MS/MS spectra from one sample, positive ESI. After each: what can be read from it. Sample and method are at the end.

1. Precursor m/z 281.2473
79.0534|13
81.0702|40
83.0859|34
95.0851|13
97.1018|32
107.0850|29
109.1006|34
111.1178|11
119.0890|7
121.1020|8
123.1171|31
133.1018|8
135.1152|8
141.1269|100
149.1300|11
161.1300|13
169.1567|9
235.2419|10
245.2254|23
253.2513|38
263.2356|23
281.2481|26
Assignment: The ion is C18H33O2+. Confidence 1.00. Eluted at 398 s.
Peaks: 79.0534 C6H7+ | 81.0702 C6H9+ | 83.0859 C6H11+ | 95.0851 C7H11+ | 97.1018 C7H13+ | 107.0850 C8H11+ | 109.1006 C8H13+ | 121.1020 C9H13+ | 123.1171 C9H15+ | 133.1018 C10H13+ | 141.1269 C9H17O+ | 235.2419 C17H31+ | 245.2254 C18H29+ | 253.2513 C17H33O+ | 263.2356 C18H31O+ | 281.2481 precursor

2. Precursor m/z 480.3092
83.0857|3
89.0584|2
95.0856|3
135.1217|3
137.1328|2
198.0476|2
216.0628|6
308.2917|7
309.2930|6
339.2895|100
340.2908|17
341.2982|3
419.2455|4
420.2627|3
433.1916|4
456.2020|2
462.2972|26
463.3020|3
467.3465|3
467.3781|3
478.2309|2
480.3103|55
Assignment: LPE 18:1, C23H46NO7P, [M+H]+; lysophosphatidylethanolamine by its class-specific fragments. Eluted at 356 s.
Peaks: 216.0628 C5H15NO6P+ | 339.2895 C21H39O3+ | 462.2972 C23H45NO6P+ | 480.3103 precursor

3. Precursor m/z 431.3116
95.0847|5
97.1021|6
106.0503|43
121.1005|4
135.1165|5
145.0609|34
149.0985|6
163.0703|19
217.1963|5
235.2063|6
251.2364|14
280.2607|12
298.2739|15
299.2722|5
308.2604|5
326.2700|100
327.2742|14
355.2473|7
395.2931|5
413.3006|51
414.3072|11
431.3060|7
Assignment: Likely formula C22H42N2O6 ([M+H]+, ion C22H43N2O6+). Confidence 0.98. Eluted at 352 s.
Peaks: 95.0847 C7H11+ | 106.0503 C3H8NO3+ | 121.1005 C9H13+ | 135.1165 C10H15+ | 145.0609 C5H9N2O3+ | 163.0703 C5H11N2O4+ | 235.2063 C16H27O+ | 251.2364 C17H31O+ | 298.2739 C18H36NO2+ | 326.2700 C19H36NO3+ | 355.2473 C20H35O5+ | 413.3006 C22H41N2O5+ | 431.3060 precursor
Possible structures for C22H42N2O6 [M+H]+ (probability): N-3-hydroxy-13-methyl-hexadecanoyl glycyl-serine, CC(C)CCCCCCCCCCCC(O)CC(=O)NCC(=O)NC(CO)C(=O)O (46%) | CCCCCCCCCCCCCCC(O)CC(=O)NCC(=O)NC(CO)C(=O)O (in silico) (4%) | not listed (50%)

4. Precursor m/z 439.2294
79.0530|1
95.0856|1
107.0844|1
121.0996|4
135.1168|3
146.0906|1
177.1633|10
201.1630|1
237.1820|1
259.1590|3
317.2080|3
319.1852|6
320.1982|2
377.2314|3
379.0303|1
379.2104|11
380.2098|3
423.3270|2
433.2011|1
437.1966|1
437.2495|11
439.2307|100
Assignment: Likely formula C21H36O8 ([M+Na]+, ion C21H36NaO8+). Likely class: Carboxylic acids and derivatives. Confidence 0.94. Eluted at 342 s.
Peaks: 95.0856 C7H11+ | 107.0844 C8H11+ | 135.1168 C10H15+ | 177.1633 C13H21+ | 201.1630 C15H21+ | 237.1820 C13H26NaO2+ | 317.2080 C18H30NaO3+ | 320.1982 C19H28O4+• | 377.2314 C20H34NaO5+ | 439.2307 precursor

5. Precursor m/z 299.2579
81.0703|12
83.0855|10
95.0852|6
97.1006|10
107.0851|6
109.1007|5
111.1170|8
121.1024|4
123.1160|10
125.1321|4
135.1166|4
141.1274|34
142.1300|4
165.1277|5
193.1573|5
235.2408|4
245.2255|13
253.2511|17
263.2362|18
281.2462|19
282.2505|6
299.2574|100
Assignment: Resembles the [M+H]+ spectrum of FA 18:2 (m/z 281.2475); the precursor differs by +H2O. That gives C18H35O3+. Treat the relationship as a lead only. Eluted at 396 s.
Peaks: 81.0703 C6H9+ | 83.0855 C6H11+ | 95.0852 C7H11+ | 97.1006 C7H13+ | 107.0851 C8H11+ | 109.1007 C8H13+ | 111.1170 C8H15+ | 123.1160 C9H15+ | 125.1321 C9H17+ | 135.1166 C10H15+ | 141.1274 C9H17O+ | 245.2255 C18H29+ | 263.2362 C18H31O+ | 281.2462 C18H33O2+ | 299.2574 precursor

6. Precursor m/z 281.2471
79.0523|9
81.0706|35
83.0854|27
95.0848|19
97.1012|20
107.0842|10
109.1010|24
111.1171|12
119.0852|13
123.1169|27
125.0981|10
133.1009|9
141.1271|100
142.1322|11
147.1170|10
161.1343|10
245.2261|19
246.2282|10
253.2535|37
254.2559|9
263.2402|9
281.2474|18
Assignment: The ion is C18H33O2+. Confidence 1.00. Eluted at 396 s.
Peaks: 81.0706 C6H9+ | 83.0854 C6H11+ | 95.0848 C7H11+ | 97.1012 C7H13+ | 109.1010 C8H13+ | 111.1171 C8H15+ | 119.0852 C9H11+ | 123.1169 C9H15+ | 133.1009 C10H13+ | 141.1271 C9H17O+ | 147.1170 C11H15+ | 245.2261 C18H29+ | 253.2535 C17H33O+ | 281.2474 precursor

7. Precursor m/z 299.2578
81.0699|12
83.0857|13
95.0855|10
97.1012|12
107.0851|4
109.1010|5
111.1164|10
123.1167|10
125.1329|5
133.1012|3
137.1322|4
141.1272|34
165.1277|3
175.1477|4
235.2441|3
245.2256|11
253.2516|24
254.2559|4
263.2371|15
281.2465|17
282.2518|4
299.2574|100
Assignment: The ion is C18H35O3+. Confidence 1.00. Eluted at 397 s.
Peaks: 81.0699 C6H9+ | 83.0857 C6H11+ | 95.0855 C7H11+ | 97.1012 C7H13+ | 107.0851 C8H11+ | 109.1010 C8H13+ | 111.1164 C8H15+ | 123.1167 C9H15+ | 125.1329 C9H17+ | 133.1012 C10H13+ | 137.1322 C10H17+ | 141.1272 C9H17O+ | 245.2256 C18H29+ | 253.2516 C17H33O+ | 263.2371 C18H31O+ | 281.2465 C18H33O2+ | 299.2574 precursor

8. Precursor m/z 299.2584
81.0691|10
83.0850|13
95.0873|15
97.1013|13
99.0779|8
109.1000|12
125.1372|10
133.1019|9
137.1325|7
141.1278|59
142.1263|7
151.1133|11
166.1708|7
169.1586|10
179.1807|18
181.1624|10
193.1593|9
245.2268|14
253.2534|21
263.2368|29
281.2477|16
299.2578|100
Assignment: The ion is C18H35O3+. Confidence 1.00. Eluted at 395 s.
Peaks: 81.0691 C6H9+ | 83.0850 C6H11+ | 97.1013 C7H13+ | 109.1000 C8H13+ | 133.1019 C10H13+ | 137.1325 C10H17+ | 141.1278 C9H17O+ | 169.1586 C11H21O+ | 245.2268 C18H29+ | 253.2534 C17H33O+ | 263.2368 C18H31O+ | 281.2477 C18H33O2+ | 299.2578 precursor

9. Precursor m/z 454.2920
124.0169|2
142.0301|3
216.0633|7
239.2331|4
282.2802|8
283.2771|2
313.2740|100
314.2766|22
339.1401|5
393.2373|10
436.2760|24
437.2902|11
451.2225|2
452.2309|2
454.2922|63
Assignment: Lipid: LPE 16:0 (C21H44NO7P, [M+H]+). Eluted at 345 s.
Peaks: 216.0633 C5H15NO6P+ | 282.2802 C18H36NO+ | 313.2740 C19H37O3+ | 393.2373 C19H38O6P+ | 454.2922 precursor

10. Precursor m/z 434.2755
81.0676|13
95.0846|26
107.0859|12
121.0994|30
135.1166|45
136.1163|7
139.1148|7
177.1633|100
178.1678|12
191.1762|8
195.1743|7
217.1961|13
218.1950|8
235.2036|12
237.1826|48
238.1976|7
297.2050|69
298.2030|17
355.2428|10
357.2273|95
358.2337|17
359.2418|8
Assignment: Likely formula C21H36O8 ([M+NH4]+, ion C21H40NO8+). Confidence 0.98. Eluted at 343 s.
Peaks: 95.0846 C7H11+ | 107.0859 C8H11+ | 135.1166 C10H15+ | 177.1633 C13H21+ | 195.1743 C13H23O+ | 217.1961 C16H25+ | 297.2050 C17H29O4+ | 357.2273 C19H33O6+ | 359.2418 C19H35O6+
Possible structures for C21H36O8 [M+NH4]+ (probability): [7-acetyloxy-4,4-bis(3-acetyloxypropyl)heptyl] acetate, CC(=O)OCCCC(CCCOC(C)=O)(CCCOC(C)=O)CCCOC(C)=O (8%) | [(2S,3S,4R)-2,3,4-triacetyloxytridecyl] acetate, CCCCCCCCCC(OC(C)=O)C(OC(C)=O)C(COC(C)=O)OC(C)=O (5%) | not listed (87%)

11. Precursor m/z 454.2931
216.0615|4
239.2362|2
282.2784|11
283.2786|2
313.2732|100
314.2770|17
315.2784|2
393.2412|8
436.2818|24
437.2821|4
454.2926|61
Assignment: Level 3: LPE 16:0 | C21H44NO7P | [M+H]+. Eluted at 347 s.
Peaks: 282.2784 C18H36NO+ | 313.2732 C19H37O3+ | 393.2412 C19H38O6P+ | 436.2818 C21H43NO6P+ | 454.2926 precursor

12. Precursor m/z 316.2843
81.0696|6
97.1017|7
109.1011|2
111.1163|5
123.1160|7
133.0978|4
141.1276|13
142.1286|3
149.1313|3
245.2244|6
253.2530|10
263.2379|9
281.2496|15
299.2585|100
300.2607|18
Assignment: Likely formula C18H34O3 ([M+NH4]+, ion C18H38NO3+). Confidence 0.97. Eluted at 397 s.
Peaks: 81.0696 C6H9+ | 97.1017 C7H13+ | 111.1163 C8H15+ | 123.1160 C9H15+ | 141.1276 C9H17O+ | 253.2530 C17H33O+ | 263.2379 C18H31O+ | 299.2585 C18H35O3+
Possible structures for C18H34O3 [M+NH4]+ (probability): 10-Oxooctadecanoic acid, CCCCCCCCC(=O)CCCCCCCCC(=O)O (28%) | FA 18:1+1O, CCCCCCCCC1OC1CCCCCCCC(=O)O (5%) | not listed (67%)

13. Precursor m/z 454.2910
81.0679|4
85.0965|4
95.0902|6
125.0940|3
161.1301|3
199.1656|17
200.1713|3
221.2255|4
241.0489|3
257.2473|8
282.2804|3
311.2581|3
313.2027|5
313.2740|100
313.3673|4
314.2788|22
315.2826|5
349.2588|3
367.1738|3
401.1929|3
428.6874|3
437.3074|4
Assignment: LPE 16:0, C21H44NO7P, [M+H]+; lysophosphatidylethanolamine by its class-specific fragments. Eluted at 341 s.
Peaks: 257.2473 C16H33O2+ | 313.2740 C19H37O3+

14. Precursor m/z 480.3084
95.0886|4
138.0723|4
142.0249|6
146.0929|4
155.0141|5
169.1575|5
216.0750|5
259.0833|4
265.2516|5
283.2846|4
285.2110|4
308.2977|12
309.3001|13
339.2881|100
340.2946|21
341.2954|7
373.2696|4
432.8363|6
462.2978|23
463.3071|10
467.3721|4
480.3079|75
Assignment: LPE 18:1, C23H46NO7P, [M+H]+; lysophosphatidylethanolamine by its class-specific fragments. Eluted at 357 s.
Peaks: 169.1575 C11H21O+ | 265.2516 C18H33O+ | 339.2881 C21H39O3+ | 462.2978 C23H45NO6P+ | 480.3079 precursor

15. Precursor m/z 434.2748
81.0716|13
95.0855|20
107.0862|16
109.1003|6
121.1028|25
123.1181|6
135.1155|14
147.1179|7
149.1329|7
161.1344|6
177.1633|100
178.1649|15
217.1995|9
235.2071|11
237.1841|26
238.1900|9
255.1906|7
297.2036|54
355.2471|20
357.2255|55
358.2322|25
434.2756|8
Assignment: Likely formula C21H36O8 ([M+NH4]+, ion C21H40NO8+). Likely class: Carboxylic acids and derivatives. Confidence 0.98. Eluted at 344 s.
Peaks: 95.0855 C7H11+ | 107.0862 C8H11+ | 109.1003 C8H13+ | 149.1329 C11H17+ | 177.1633 C13H21+ | 237.1841 C15H25O2+ | 355.2471 C20H35O5+ | 357.2255 C19H33O6+ | 434.2756 precursor
Possible structures for C21H36O8 [M+NH4]+ (probability): [7-acetyloxy-4,4-bis(3-acetyloxypropyl)heptyl] acetate, CC(=O)OCCCC(CCCOC(C)=O)(CCCOC(C)=O)CCCOC(C)=O (8%) | [(2S,3S,4R)-2,3,4-triacetyloxytridecyl] acetate, CCCCCCCCCC(OC(C)=O)C(OC(C)=O)C(COC(C)=O)OC(C)=O (5%) | not listed (87%)

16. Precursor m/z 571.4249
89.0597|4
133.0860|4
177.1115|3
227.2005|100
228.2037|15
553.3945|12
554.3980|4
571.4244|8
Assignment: No confident match or formula. Eluted at 374 s.

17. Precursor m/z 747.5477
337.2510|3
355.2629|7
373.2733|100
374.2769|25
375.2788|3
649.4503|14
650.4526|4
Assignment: No confident match or formula. Eluted at 357 s.

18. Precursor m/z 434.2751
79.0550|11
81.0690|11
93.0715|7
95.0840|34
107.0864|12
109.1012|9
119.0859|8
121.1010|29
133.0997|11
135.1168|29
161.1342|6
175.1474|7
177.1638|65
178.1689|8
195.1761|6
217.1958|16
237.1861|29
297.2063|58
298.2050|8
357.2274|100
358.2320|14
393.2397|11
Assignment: Likely formula C21H36O8 ([M+NH4]+, ion C21H40NO8+). Confidence 0.97. Eluted at 341 s.
Peaks: 79.0550 C6H7+ | 81.0690 C6H9+ | 107.0864 C8H11+ | 109.1012 C8H13+ | 119.0859 C9H11+ | 121.1010 C9H13+ | 135.1168 C10H15+ | 175.1474 C13H19+ | 177.1638 C13H21+ | 217.1958 C16H25+ | 237.1861 C15H25O2+ | 297.2063 C17H29O4+ | 357.2274 C19H33O6+
Possible structures for C21H36O8 [M+NH4]+ (probability): [7-acetyloxy-4,4-bis(3-acetyloxypropyl)heptyl] acetate, CC(=O)OCCCC(CCCOC(C)=O)(CCCOC(C)=O)CCCOC(C)=O (7%) | [(2S,3S,4R)-2,3,4-triacetyloxytridecyl] acetate, CCCCCCCCCC(OC(C)=O)C(OC(C)=O)C(COC(C)=O)OC(C)=O (5%) | not listed (88%)

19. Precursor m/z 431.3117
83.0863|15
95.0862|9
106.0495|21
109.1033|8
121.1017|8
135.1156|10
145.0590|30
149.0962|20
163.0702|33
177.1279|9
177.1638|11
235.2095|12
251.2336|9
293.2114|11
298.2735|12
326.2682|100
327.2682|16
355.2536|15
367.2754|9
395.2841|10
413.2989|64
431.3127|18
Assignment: The ion is C22H43N2O6+. Confidence 0.94. Eluted at 350 s.
Peaks: 83.0863 C6H11+ | 95.0862 C7H11+ | 106.0495 C3H8NO3+ | 121.1017 C9H13+ | 149.0962 C10H13O+ | 163.0702 C5H11N2O4+ | 177.1279 C12H17O+ | 177.1638 C13H21+ | 298.2735 C18H36NO2+ | 326.2682 C19H36NO3+ | 413.2989 C22H41N2O5+ | 431.3127 precursor

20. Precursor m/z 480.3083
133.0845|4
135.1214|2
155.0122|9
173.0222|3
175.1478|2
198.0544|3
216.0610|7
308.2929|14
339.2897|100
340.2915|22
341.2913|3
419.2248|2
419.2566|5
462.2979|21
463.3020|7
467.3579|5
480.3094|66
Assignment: Level 3: LPE 18:1 | C23H46NO7P | [M+H]+. Eluted at 355 s.
Peaks: 308.2929 C20H38NO+ | 339.2897 C21H39O3+ | 419.2566 C21H40O6P+ | 462.2979 C23H45NO6P+ | 480.3094 precursor

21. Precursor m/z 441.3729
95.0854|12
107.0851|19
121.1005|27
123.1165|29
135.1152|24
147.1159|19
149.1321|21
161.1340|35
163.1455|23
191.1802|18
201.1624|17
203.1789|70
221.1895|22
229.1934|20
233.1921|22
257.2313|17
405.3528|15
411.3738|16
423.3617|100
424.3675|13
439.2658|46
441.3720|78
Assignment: The ion is C30H49O2+. Confidence 1.00. Eluted at 393 s.
Peaks: 95.0854 C7H11+ | 107.0851 C8H11+ | 121.1005 C9H13+ | 123.1165 C9H15+ | 147.1159 C11H15+ | 149.1321 C11H17+ | 191.1802 C14H23+ | 201.1624 C15H21+ | 203.1789 C15H23+ | 221.1895 C15H25O+ | 229.1934 C17H25+ | 405.3528 C30H45+ | 423.3617 C30H47O+ | 441.3720 precursor

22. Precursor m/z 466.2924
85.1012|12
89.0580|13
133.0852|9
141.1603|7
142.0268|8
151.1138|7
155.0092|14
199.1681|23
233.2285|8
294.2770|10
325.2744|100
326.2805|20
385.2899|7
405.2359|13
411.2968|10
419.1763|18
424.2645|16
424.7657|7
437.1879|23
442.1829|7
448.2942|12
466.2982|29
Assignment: [M+H]+ of LPE 17:1, C22H44NO7P (rule-based lipid annotation). Eluted at 342 s.
Peaks: 85.1012 C6H13+ | 133.0852 C6H13O3+ | 142.0268 C2H9NO4P+ | 155.0092 C3H8O5P+ | 199.1681 C12H23O2+ | 294.2770 C19H36NO+ | 325.2744 C20H37O3+

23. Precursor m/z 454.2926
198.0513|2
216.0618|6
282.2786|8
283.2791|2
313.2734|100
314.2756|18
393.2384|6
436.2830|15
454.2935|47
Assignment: Level 3: LPE 16:0 | C21H44NO7P | [M+H]+. Eluted at 348 s.
Peaks: 216.0618 C5H15NO6P+ | 282.2786 C18H36NO+ | 313.2734 C19H37O3+ | 393.2384 C19H38O6P+ | 436.2830 C21H43NO6P+ | 454.2935 precursor

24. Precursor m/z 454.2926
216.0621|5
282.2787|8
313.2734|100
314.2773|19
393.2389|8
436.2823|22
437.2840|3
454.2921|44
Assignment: Fragments are those of a lysophosphatidylethanolamine. Mass fits LPE 16:0, C21H44NO7P, as [M+H]+. Eluted at 346 s.
Peaks: 216.0621 C5H15NO6P+ | 282.2787 C18H36NO+ | 313.2734 C19H37O3+ | 393.2389 C19H38O6P+ | 436.2823 C21H43NO6P+ | 454.2921 precursor

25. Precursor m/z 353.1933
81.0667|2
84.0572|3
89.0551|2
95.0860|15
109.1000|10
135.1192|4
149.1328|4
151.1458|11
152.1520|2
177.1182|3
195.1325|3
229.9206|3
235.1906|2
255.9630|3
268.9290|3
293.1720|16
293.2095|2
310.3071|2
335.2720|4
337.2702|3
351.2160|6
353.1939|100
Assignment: The ion is C17H30NaO6+. Confidence 0.94. Eluted at 349 s.
Peaks: 95.0860 C7H11+ | 149.1328 C11H17+ | 235.1906 C12H27O4+ | 293.1720 C15H26NaO4+ | 353.1939 precursor

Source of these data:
Species: Homo sapiens
MS platform: maXis
Preparation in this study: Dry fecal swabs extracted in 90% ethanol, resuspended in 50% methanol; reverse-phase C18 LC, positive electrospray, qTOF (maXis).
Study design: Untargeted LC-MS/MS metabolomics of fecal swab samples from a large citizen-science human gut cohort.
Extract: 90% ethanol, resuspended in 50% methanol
Clinical group: healthy
Material: feces
Project: AmericanGut3K dataset
